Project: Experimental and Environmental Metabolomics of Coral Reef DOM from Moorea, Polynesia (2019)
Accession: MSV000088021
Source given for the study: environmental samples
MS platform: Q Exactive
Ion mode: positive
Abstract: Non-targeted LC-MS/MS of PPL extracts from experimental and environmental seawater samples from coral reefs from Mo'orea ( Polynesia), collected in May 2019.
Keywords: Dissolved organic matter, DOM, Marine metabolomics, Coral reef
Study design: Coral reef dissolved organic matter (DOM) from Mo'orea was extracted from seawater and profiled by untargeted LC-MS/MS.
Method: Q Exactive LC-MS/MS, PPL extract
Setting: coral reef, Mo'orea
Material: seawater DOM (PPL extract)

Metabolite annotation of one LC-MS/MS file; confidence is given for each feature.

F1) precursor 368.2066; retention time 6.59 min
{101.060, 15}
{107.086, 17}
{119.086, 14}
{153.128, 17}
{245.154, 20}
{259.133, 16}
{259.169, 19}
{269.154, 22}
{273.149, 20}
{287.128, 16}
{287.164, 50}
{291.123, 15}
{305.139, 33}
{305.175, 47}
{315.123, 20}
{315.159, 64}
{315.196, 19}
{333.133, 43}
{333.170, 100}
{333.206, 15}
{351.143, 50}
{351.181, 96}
Ion C19H30NO6+, likely [M+NH4]+ of C19H26O6; structure open. Estimated probability 0.98.
Peak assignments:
m/z 351.181 C19H27O6+ (NH3 lost)
m/z 333.170 C19H25O5+ (H2O + NH3 lost)
m/z 315.159 C19H23O4+ (2 H2O + NH3 lost)
m/z 305.175 C18H25O4+ (CH5NO2 lost)
m/z 305.139 C17H21O5+ (C2H9NO lost)
m/z 291.123 C16H19O5+ (C3H11NO lost)
m/z 287.164 C18H23O3+ (CH7NO3 lost)
m/z 287.128 C17H19O4+ (C2H11NO2 lost)
m/z 273.149 C17H21O3+ (C2H9NO3 lost)
m/z 269.154 C18H21O2+ (CH9NO4 lost)
m/z 259.169 C17H23O2+ (C2H7NO4 lost)
m/z 259.133 C16H19O3+ (C3H11NO3 lost)
m/z 245.154 C16H21O2+ (C3H9NO4 lost)
m/z 153.128 C10H17O+
m/z 119.086 C9H11+
m/z 107.086 C8H11+
m/z 101.060 C5H9O2+

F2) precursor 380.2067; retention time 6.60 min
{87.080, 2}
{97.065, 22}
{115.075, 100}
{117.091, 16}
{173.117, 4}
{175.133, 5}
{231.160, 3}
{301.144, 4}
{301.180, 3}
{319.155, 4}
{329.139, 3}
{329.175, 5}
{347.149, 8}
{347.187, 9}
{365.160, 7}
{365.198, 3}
The ion is C20H30NO6+. Estimated probability 0.98.
Peak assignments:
m/z 319.155 C18H23O5+ (C2H7NO lost)
m/z 175.133 C9H19O3+
m/z 173.117 C9H17O3+
m/z 117.091 C6H13O2+
m/z 115.075 C6H11O2+
m/z 97.065 C6H9O+

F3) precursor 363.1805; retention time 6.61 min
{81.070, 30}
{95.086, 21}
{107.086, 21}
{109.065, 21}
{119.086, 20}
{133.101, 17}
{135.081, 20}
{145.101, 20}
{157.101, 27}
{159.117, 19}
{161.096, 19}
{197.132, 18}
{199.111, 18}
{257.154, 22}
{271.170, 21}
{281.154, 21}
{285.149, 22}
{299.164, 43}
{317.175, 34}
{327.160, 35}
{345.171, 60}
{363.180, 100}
The ion is C20H27O6+. Estimated probability 1.00.
Peak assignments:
m/z 363.180 C20H27O6+ (precursor)
m/z 345.171 C20H25O5+ (H2O lost)
m/z 327.160 C20H23O4+ (2 H2O lost)
m/z 317.175 C19H25O4+ (CH2O2 lost)
m/z 299.164 C19H23O3+ (CH2O2 + H2O lost)
m/z 285.149 C18H21O3+ (C2H6O3 lost)
m/z 281.154 C19H21O2+ (CH6O4 lost)
m/z 271.170 C18H23O2+ (C2H4O4 lost)
m/z 257.154 C17H21O2+ (C3H6O4 lost)
m/z 199.111 C14H15O+ (C6H12O5 lost)
m/z 197.132 C15H17+ (C5H10O6 lost)
m/z 161.096 C11H13O+
m/z 159.117 C12H15+
m/z 157.101 C12H13+
m/z 145.101 C11H13+
m/z 135.081 C9H11O+
m/z 133.101 C10H13+
m/z 119.086 C9H11+
m/z 109.065 C7H9O+
m/z 107.086 C8H11+
m/z 95.086 C7H11+
m/z 81.070 C6H9+
